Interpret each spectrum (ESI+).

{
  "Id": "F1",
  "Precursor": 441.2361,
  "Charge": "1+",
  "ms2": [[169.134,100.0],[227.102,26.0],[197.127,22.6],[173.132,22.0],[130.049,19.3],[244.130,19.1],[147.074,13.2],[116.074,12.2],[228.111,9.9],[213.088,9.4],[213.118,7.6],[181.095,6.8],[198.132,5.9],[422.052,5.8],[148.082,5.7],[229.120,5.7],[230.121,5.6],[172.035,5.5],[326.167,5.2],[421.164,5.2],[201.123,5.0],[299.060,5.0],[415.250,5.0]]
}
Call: Likely formula C20H32N4O7 ([M+H]+, ion C20H33N4O7+). Retention 1.4 min.
Candidates for C20H32N4O7 [M+H]+, with the chance of each: CC(C)C(NC(=O)C1CCCN1)C(=O)NC(CCC(=O)O)C(=O)N1CCCC1C(=O)O (in silico), p=0.14; something else, p=0.86
Annotated peaks: 130.049 C5H8NO3+; 169.134 C9H17N2O+; 172.035 C5H6N3O4+; 173.132 C13H17+; 201.123 C9H17N2O3+; 213.088 C9H13N2O4+; 213.118 C5H17N4O5+; 227.102 C10H15N2O4+; 244.130 C10H18N3O4+ (C10H15NO3 lost); 299.060 C10H11N4O7+ (C10H22 lost)

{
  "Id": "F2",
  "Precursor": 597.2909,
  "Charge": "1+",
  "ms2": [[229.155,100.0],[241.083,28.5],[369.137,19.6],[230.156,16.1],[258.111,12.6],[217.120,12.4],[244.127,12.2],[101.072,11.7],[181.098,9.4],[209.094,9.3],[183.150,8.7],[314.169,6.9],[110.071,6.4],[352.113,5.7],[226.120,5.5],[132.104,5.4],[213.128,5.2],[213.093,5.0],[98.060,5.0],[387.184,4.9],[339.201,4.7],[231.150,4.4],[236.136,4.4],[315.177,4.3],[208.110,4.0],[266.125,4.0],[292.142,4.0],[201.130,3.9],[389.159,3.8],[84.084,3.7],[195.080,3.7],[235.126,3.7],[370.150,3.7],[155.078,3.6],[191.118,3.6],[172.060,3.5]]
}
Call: Likely formula C26H40N6O10 ([M+H]+, ion C26H41N6O10+). Retention 2.8 min.
Annotated peaks: 98.060 C5H8NO+; 101.072 C4H9N2O+; 110.071 C5H8N3+; 181.098 C9H13N2O2+; 183.150 C10H19N2O+; 226.120 C10H16N3O3+; 229.155 C11H21N2O3+; 231.150 C14H19N2O+; 236.136 C7H18N5O4+

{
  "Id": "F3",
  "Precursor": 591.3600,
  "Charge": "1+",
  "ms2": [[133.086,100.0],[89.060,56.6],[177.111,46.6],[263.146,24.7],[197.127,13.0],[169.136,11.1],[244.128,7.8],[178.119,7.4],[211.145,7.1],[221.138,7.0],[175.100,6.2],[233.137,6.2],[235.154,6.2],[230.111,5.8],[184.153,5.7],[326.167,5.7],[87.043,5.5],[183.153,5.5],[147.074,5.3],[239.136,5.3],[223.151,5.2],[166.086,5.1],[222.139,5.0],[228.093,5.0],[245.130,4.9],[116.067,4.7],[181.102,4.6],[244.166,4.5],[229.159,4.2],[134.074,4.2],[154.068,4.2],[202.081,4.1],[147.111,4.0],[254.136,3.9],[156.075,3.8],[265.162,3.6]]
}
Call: The ion is C26H55O14+. Retention 3.3 min.
Annotated peaks: 87.043 C4H7O2+; 89.060 C4H9O2+; 133.086 C6H13O3+; 177.111 C8H17O4+; 181.102 C14H13+; 221.138 C10H21O5+; 229.159 C16H21O+; 233.137 C11H21O5+; 235.154 C11H23O5+; 245.130 C19H17+; 263.146 C19H19O+

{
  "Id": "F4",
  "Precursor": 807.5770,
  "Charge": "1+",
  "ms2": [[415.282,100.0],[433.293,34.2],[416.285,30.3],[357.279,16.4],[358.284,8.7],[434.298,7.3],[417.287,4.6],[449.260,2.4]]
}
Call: The ion is C48H80NaO8+. Class: Steroids and steroid derivatives. Retention 6.0 min.

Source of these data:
Instrument: maXis
Sample: time: 6 h; treatment: Chenodeoxycholic acid; setting: bioreactor
Data set: Bile Acid Bioreactor Samples
Repository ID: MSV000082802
